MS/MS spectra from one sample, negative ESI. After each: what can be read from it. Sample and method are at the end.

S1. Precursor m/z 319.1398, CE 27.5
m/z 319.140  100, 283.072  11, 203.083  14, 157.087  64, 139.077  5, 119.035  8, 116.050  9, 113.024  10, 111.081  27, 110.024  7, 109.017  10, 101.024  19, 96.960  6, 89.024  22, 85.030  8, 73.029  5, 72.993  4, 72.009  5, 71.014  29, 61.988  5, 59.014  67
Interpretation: C14H23O8-; most likely C14H24O8 as [M-H]-. No structure assigned.
Peak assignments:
- 319.140 C14H23O8- precursor
- 157.087 C8H13O3-
- 139.077 C8H11O2-
- 119.035 C4H7O4-
- 113.024 C5H5O3-
- 111.081 C7H11O-
- 101.024 C4H5O3-
- 89.024 C3H5O3-
- 85.030 C4H5O2-
- 73.029 C3H5O2-
- 72.993 C2HO3-
- 71.014 C3H3O2-
- 59.014 C2H3O2-
Structure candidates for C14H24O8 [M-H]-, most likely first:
- O=C(O)C(OC1OC(CO)C(O)C(O)C1O)C1CCCCC1 (in silico) 0.09
- C=CCCCCC(OC1OC(CO)C(O)C(O)C1O)C(=O)O (in silico) 0.03
- none of these 0.88

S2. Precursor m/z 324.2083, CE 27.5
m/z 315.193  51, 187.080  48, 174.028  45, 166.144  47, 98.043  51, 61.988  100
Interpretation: No annotation.

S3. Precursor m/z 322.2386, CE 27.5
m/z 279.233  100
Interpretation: The ion is C19H32NO3-.
Peak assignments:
- 279.233 C18H31O2-

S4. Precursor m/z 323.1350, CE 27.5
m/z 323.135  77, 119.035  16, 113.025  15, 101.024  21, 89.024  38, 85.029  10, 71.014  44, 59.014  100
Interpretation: C13H23O9-; most likely C13H24O9 as [M-H]-. No structure assigned.
Peak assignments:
- 323.135 C13H23O9- precursor
- 119.035 C4H7O4-
- 113.025 C5H5O3-
- 101.024 C4H5O3-
- 89.024 C3H5O3-
- 85.029 C4H5O2-
- 71.014 C3H3O2-
- 59.014 C2H3O2-

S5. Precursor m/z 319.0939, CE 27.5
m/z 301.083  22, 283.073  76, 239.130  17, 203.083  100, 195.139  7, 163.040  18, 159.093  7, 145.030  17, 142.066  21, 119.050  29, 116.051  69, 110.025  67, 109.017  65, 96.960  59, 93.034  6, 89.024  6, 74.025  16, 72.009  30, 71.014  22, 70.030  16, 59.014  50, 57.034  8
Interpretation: C15H15N2O6-; most likely C15H16N2O6 as [M-H]-. No structure assigned. Class: Carboxylic acids and derivatives.
Peak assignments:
- 301.083 C15H13N2O5-
- 283.073 C15H11N2O4-
- 203.083 C11H11N2O2-
- 163.040 C9H7O3-
- 159.093 C10H11N2-
- 145.030 C9H5O2-
- 142.066 C10H8N-
- 119.050 C8H7O-
- 116.051 C8H6N-
- 110.025 C5H4NO2-
- 109.017 C5H3NO2-•
- 93.034 C6H5O-
- 89.024 C3H5O3-
- 74.025 C2H4NO2-
- 72.009 C2H2NO2-
- 71.014 C3H3O2-
- 70.030 C3H4NO-
- 59.014 C2H3O2-
- 57.034 C3H5O-
Structure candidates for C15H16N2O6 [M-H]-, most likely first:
- O=C(O)CC(O)C(=O)NC(Cc1c[nH]c2ccccc12)C(=O)O (in silico) 0.15
- O=C(CC(O)C(=O)O)NC(Cc1c[nH]c2ccccc12)C(=O)O 0.08
- none of these 0.77

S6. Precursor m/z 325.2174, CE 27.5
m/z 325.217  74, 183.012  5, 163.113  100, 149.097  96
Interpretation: C22H29O2-; most likely C22H30O2 as [M-H]-. No structure assigned.
Peak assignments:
- 325.217 C22H29O2- precursor
- 163.113 C11H15O-
- 149.097 C10H13O-
Structure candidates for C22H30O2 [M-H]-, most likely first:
- Cc1cc(Cc2cc(C)cc(C(C)(C)C)c2O)c(O)c(C(C)C)c1 0.19
- Cc1cc(Cc2cccc(C(C)(C)C)c2O)c(O)c(C(C)(C)C)c1 0.05
- Cc1cc(Cc2cc(C(C)(C)C)ccc2O)c(O)c(C(C)(C)C)c1 0.04
- Cc1cc(O)c(C(C)C)cc1Cc1cc(C(C)(C)C)c(O)cc1C 0.03
- Cc1cc(C(C)(C)C)cc(Cc2cc(C(C)(C)C)ccc2O)c1O (in silico) 0.03
- none of these 0.66

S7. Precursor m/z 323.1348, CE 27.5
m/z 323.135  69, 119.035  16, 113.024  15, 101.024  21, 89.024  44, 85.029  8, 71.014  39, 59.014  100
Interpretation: The ion is C13H23O9-.
Peak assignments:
- 323.135 C13H23O9- precursor
- 119.035 C4H7O4-
- 113.024 C5H5O3-
- 101.024 C4H5O3-
- 89.024 C3H5O3-
- 85.029 C4H5O2-
- 71.014 C3H3O2-
- 59.014 C2H3O2-

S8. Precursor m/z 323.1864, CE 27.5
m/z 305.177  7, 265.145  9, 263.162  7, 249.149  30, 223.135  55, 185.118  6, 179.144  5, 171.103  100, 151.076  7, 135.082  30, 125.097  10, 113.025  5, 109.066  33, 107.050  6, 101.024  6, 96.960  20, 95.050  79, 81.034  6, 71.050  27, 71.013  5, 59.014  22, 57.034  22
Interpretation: The ion is C18H27O5-.
Peak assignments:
- 265.145 C15H21O4-
- 249.149 C15H21O3-
- 223.135 C13H19O3-
- 185.118 C10H17O3-
- 179.144 C12H19O-
- 171.103 C9H15O3-
- 151.076 C9H11O2-
- 135.082 C9H11O-
- 125.097 C8H13O-
- 113.025 C5H5O3-
- 109.066 C7H9O-
- 107.050 C7H7O-
- 101.024 C4H5O3-
- 95.050 C6H7O-
- 81.034 C5H5O-
- 71.050 C4H7O-
- 71.013 C3H3O2-
- 59.014 C2H3O2-
- 57.034 C3H5O-

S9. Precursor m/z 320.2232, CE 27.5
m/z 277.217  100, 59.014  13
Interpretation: Level 4: C19H31NO3 | [M-H]-.
Peak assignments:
- 277.217 C18H29O2-
- 59.014 C2H3O2-

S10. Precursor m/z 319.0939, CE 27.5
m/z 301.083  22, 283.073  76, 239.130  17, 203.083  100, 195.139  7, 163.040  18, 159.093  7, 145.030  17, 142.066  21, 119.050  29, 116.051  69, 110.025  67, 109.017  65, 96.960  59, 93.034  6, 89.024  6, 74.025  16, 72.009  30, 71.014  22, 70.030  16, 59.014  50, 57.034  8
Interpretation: C15H15N2O6-; most likely C15H16N2O6 as [M-H]-. No structure assigned. Class: Carboxylic acids and derivatives.
Peak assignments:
- 301.083 C15H13N2O5-
- 283.073 C15H11N2O4-
- 203.083 C11H11N2O2-
- 163.040 C9H7O3-
- 159.093 C10H11N2-
- 145.030 C9H5O2-
- 142.066 C10H8N-
- 119.050 C8H7O-
- 116.051 C8H6N-
- 110.025 C5H4NO2-
- 109.017 C5H3NO2-•
- 93.034 C6H5O-
- 89.024 C3H5O3-
- 74.025 C2H4NO2-
- 72.009 C2H2NO2-
- 71.014 C3H3O2-
- 70.030 C3H4NO-
- 59.014 C2H3O2-
- 57.034 C3H5O-
Structure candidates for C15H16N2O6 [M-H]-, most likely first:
- O=C(O)CC(O)C(=O)NC(Cc1c[nH]c2ccccc12)C(=O)O (in silico) 0.15
- O=C(CC(O)C(=O)O)NC(Cc1c[nH]c2ccccc12)C(=O)O 0.08
- none of these 0.77

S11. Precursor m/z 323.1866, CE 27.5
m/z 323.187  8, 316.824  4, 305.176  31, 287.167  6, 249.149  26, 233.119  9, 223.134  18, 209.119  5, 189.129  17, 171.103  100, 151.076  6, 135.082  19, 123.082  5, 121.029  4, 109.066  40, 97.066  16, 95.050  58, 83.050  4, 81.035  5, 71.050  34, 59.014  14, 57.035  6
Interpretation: The ion is C18H27O5-.
Peak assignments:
- 323.187 C18H27O5- precursor
- 305.176 C18H25O4-
- 249.149 C15H21O3-
- 223.134 C13H19O3-
- 209.119 C12H17O3-
- 189.129 C13H17O-
- 171.103 C9H15O3-
- 151.076 C9H11O2-
- 135.082 C9H11O-
- 123.082 C8H11O-
- 121.029 C7H5O2-
- 109.066 C7H9O-
- 97.066 C6H9O-
- 95.050 C6H7O-
- 83.050 C5H7O-
- 81.035 C5H5O-
- 71.050 C4H7O-
- 59.014 C2H3O2-
- 57.035 C3H5O-

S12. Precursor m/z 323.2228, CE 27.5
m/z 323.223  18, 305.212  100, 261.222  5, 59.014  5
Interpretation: C19H31O4-; most likely C19H32O4 as [M-H]-. No structure assigned.
Peak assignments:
- 323.223 C19H31O4- precursor
- 305.212 C19H29O3-
- 261.222 C18H29O-
- 59.014 C2H3O2-

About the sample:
Species named by the depositors: Triticum aestivum
Instrument: Q Exactive
Dataset: Reference metabolome of Triticum aestivum, several tissues, redundant spectra removed
